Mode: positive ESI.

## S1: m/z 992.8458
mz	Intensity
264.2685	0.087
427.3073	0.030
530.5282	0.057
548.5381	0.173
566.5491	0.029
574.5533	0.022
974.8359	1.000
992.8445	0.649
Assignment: Main product ions: 974.8359 C60H112NO8+, 548.5381 C36H70NO2+, 264.2685 C18H34N+. Likely formula C60H113NO9 ([M+H]+, ion C60H114NO9+). Likely class: Sphingolipids. RT 9.4 min.
Structure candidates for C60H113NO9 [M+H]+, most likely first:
CCCCCCCCC=CCCCCCCCC(=O)OCC1OC(OCC(NC(=O)CCCCCCCCCCCCCCCCC)C(O)C=CCCCCCCCCCCCCC)C(O)C(O)C1O (in silico) (0.09)
CCCCCCC=CCCCCCCCCCC(=O)OC1C(OCC(NC(=O)CCCCCCCCCCCCCCCCC)C(O)C=CCCCCCCCCCCCCC)OC(CO)C(O)C1O (in silico) (0.06)
none of these (0.85)

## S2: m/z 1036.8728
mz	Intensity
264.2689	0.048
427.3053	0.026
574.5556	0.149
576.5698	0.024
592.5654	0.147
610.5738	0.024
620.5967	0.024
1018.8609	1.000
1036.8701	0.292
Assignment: Assigned ions: 1018.8609 C62H116NO9+, 592.5654 C38H74NO3+, 574.5556 C38H72NO2+. Likely formula C62H117NO10 ([M+H]+, ion C62H118NO10+). Likely class: Sphingolipids. RT 9.5 min.
Structure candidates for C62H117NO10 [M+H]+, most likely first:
CCCCCCC=CCCCCCCCCCC(=O)OC1C(OCC(NC(=O)C(O)CCCCCCCCCCCCCCCCCC)C(O)C=CCCCCCCCCCCCCC)OC(CO)C(O)C1O (0.30)
CCCCCCC=CCCCCCCCCCC(=O)OC1C(OCC(NC(=O)C(O)CCCCCCCCCCCCCCCCCCCC)C(O)C=CCCCCCCCCCCC)OC(CO)C(O)C1O (0.05)
none of these (0.65)

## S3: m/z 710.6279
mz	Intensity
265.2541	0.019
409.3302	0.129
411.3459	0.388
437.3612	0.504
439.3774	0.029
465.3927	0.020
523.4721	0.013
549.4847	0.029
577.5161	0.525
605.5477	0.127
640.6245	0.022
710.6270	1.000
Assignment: triacylglycerol; TG 40:1; C43H80O6; [M+NH4]+. Sum composition; the individual chains are not resolved. RT 9.3 min.

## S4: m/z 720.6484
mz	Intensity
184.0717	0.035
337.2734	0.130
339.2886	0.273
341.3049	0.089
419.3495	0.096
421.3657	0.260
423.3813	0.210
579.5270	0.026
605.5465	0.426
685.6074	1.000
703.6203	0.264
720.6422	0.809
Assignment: Level 3: DG 42:3 | C45H82O5 | [M+NH4]+. RT 9.1 min.

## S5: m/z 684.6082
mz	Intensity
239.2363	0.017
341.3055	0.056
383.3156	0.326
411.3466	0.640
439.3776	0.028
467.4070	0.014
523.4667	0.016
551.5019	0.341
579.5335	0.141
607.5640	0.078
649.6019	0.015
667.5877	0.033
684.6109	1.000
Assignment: Assigned ions: 607.5640 C39H75O4+, 579.5335 C37H71O4+, 551.5019 C35H67O4+, 411.3466 C25H47O4+, 383.3156 C23H43O4+, 341.3055 C21H41O3+. Lipid: TG 38:0 (C41H78O6, [M+NH4]+). RT 9.3 min.

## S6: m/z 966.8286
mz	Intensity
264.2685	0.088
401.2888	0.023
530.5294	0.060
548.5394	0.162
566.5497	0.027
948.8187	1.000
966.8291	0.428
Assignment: Assigned ions: 948.8187 C58H110NO8+, 548.5394 C36H70NO2+. Likely formula C58H111NO9 ([M+H]+, ion C58H112NO9+). RT 9.4 min.
Structure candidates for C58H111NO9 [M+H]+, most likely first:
CCCCCCCCCCCCCC=CC(O)C(COC1OC(CO)C(O)C(O)C1OC(=O)CCCCCCCCCCCCCCC)NC(=O)CCCCCCCCCCCCCCCCC (in silico) (0.17)
CCCCCCCCCCCCCC=CC(O)C(COC1OC(COC(=O)CCCCCCCCCCCCCCC)C(O)C(O)C1O)NC(=O)CCCCCCCCCCCCCCCCC (in silico) (0.03)
none of these (0.80)

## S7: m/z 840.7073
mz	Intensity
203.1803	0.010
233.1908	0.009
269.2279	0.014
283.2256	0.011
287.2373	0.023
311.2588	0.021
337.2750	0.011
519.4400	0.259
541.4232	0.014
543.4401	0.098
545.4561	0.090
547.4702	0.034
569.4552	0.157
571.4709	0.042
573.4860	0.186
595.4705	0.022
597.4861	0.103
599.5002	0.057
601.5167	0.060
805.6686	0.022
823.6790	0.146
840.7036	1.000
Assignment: [M+NH4]+ of TG 50:6, C53H90O6 (rule-based lipid annotation). RT 9.6 min.

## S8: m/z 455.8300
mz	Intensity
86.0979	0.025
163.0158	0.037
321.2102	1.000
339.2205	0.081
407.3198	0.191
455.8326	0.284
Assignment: Not annotated. RT 9.3 min.

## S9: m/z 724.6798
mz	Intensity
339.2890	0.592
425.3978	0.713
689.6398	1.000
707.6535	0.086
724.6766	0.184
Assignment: Main product ions: 689.6398 C45H85O4+, 425.3978 C27H53O3+, 339.2890 C21H39O3+. Head-group and chain ions give diacylglycerol: DG 18:1_24:0, C45H86O5, [M+NH4]+. RT 9.7 min.

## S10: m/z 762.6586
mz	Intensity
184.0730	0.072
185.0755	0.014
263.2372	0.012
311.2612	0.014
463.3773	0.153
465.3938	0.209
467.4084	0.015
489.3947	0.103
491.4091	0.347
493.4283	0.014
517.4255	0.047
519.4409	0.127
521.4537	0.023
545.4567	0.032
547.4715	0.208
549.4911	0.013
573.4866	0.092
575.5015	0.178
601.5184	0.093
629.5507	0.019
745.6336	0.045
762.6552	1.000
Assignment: Peaks explained: 491.4091 C31H55O4+, 465.3938 C29H53O4+. Level 3: TG 44:3 | C47H84O6 | [M+NH4]+. RT 9.4 min.

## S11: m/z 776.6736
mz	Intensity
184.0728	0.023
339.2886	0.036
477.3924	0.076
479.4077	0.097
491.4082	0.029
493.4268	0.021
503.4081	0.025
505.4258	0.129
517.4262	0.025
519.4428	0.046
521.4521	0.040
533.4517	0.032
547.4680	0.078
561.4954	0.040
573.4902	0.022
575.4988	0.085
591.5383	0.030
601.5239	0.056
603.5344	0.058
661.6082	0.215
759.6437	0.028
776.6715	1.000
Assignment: Peaks explained: 505.4258 C32H57O4+, 479.4077 C30H55O4+. [M+NH4]+ of TG 45:3, C48H86O6 (rule-based lipid annotation). Sum composition; the individual chains are not resolved. RT 9.5 min.

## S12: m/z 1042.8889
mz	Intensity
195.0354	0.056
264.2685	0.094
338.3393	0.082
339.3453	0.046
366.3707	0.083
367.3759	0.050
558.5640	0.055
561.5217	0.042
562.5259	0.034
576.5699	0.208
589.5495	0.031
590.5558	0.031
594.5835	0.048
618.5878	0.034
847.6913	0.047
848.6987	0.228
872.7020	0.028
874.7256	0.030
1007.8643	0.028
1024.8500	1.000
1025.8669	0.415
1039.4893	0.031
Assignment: Not annotated. RT 9.5 min.

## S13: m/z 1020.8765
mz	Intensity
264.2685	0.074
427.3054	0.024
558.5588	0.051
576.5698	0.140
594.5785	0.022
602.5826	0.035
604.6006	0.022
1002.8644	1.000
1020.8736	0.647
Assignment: Assigned ions: 1002.8644 C62H116NO8+, 576.5698 C38H74NO2+, 264.2685 C18H34N+. Likely formula C62H117NO9 ([M+H]+, ion C62H118NO9+). Likely class: Sphingolipids. RT 9.7 min.
Structure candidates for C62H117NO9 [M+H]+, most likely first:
CCCCCCC=CCCCCCCCCCC(=O)OC1C(OCC(NC(=O)CCCCCCCCCCCCCCCCCCC)C(O)C=CCCCCCCCCCCCCC)OC(CO)C(O)C1O (in silico) (0.09)
CCCCCCCCC=CCCCCCCCC(=O)OCC1OC(OCC(NC(=O)CCCCCCCCCCCCCCCCCCC)C(O)C=CCCCCCCCCCCCCC)C(O)C(O)C1O (in silico) (0.05)
none of these (0.86)

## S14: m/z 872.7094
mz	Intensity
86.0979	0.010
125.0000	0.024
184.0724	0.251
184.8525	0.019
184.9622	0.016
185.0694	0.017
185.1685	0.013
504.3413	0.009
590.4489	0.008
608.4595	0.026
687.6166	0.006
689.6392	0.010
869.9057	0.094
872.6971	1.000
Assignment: Assigned ions: 184.0724 C5H15NO4P+, 125.0000 C2H6O4P+. Level 3: PC 42:1 | C50H98NO8P | [M+H]+. RT 9.1 min.

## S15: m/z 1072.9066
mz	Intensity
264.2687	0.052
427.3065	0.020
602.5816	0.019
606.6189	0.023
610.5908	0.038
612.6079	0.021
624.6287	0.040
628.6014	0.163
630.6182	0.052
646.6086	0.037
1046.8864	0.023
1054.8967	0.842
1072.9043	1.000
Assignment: Fragments: 1054.8967 C66H120NO8+, 630.6182 C42H80NO2+, 628.6014 C42H78NO2+, 624.6287 C40H82NO3+, 610.5908 C42H76NO+, 264.2687 C18H34N+. Lipid HexCer 60:5;O3 (C66H121NO9, [M+H]+); chains and positions are not fixed. RT 9.8 min.

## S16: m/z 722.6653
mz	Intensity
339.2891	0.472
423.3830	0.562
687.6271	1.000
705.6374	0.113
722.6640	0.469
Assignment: Fragments: 687.6271 C45H83O4+, 423.3830 C27H51O3+. DG 18:1_24:1, C45H84O5, [M+NH4]+; diacylglycerol by its class-specific fragments. RT 9.4 min.

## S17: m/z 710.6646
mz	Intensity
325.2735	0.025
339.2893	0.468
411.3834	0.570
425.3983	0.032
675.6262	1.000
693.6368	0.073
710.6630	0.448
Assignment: DG 18:1_23:0, C44H84O5, [M+NH4]+; diacylglycerol by its class-specific fragments. Double-bond positions are not determined. RT 9.5 min.

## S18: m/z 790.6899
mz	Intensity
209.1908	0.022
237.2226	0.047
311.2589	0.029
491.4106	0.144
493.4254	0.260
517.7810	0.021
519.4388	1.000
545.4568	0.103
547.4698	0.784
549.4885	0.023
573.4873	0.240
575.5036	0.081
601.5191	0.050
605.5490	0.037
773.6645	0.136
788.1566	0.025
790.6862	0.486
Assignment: Fragments: 547.4698 C35H63O4+, 519.4388 C33H59O4+, 493.4254 C31H57O4+. [M+NH4]+ of TG 46:3, C49H88O6 (rule-based lipid annotation). RT 9.6 min.

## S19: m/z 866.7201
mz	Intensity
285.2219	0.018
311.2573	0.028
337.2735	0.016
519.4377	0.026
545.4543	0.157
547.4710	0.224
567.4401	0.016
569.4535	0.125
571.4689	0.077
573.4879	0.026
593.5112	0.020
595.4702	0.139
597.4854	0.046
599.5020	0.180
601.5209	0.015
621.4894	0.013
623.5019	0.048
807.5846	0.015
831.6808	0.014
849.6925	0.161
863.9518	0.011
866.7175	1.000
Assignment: Fragments: 599.5020 C39H67O4+, 547.4710 C35H63O4+. Level 3: TG 52:7 | C55H92O6 | [M+NH4]+. RT 9.7 min.

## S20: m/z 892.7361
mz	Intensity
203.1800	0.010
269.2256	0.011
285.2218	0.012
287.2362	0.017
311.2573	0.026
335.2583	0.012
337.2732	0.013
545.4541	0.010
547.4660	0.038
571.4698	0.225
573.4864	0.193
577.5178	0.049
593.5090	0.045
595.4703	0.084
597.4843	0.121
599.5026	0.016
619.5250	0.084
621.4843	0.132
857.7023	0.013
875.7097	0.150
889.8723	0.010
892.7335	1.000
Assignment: Peaks explained: 875.7097 C57H95O6+, 621.4843 C41H65O4+, 597.4843 C39H65O4+, 595.4703 C39H63O4+, 573.4864 C37H65O4+, 571.4698 C37H63O4+. Lipid: TG 54:8 (C57H94O6, [M+NH4]+). RT 9.8 min.

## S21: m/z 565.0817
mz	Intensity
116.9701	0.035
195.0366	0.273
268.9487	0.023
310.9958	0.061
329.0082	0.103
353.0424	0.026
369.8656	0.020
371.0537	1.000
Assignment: Unknown. RT 9.8 min.

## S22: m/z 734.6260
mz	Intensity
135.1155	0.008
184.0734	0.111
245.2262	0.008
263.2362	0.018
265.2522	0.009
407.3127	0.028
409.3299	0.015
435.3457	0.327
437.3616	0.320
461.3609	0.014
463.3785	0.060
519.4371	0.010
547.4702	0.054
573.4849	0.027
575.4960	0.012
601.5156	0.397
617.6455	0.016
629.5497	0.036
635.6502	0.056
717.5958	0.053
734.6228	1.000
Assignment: Fragment formulas: 601.5156 C39H69O4+, 437.3616 C27H49O4+, 435.3457 C27H47O4+. Lipid: TG 42:3 (C45H80O6, [M+NH4]+). RT 9.0 min.

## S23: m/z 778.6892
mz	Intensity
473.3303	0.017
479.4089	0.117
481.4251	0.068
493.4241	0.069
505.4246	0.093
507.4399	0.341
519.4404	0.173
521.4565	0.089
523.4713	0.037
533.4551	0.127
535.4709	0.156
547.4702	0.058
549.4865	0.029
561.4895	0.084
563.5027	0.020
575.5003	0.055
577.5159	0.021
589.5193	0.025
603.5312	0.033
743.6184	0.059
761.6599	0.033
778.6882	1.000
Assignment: Fragment formulas: 535.4709 C34H63O4+, 519.4404 C33H59O4+, 507.4399 C32H59O4+. Lipid: TG 45:2 (C48H88O6, [M+NH4]+). RT 9.8 min.

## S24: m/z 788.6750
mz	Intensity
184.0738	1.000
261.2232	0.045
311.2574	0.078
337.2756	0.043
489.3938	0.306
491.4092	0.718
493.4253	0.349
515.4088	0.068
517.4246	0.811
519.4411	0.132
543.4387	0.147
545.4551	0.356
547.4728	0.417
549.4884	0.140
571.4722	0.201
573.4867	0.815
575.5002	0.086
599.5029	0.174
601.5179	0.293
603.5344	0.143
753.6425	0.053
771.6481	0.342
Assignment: Fragments: 573.4867 C37H65O4+, 517.4246 C33H57O4+, 491.4092 C31H55O4+. Lipid: TG 46:4 (C49H86O6, [M+NH4]+). RT 9.5 min.

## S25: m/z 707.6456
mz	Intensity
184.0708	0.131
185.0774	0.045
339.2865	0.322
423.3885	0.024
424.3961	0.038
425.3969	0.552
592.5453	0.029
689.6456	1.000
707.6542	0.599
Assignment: Unknown. RT 9.7 min.

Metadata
Species: Mus musculus
Study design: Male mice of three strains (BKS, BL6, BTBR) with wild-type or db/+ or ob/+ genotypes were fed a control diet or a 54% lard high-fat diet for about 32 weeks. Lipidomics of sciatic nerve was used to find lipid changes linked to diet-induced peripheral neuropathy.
Time: 36 weeks of age
Material: sciatic nerve
Method: QTOF positive mode
Genotype: wild type
Treatment: control diet
Strain: BL6 (C57BL/6J)
Data set: Metabolomics Workbench ST000780 - GNPS - High fat diet and sciatic nerves functions
Accession: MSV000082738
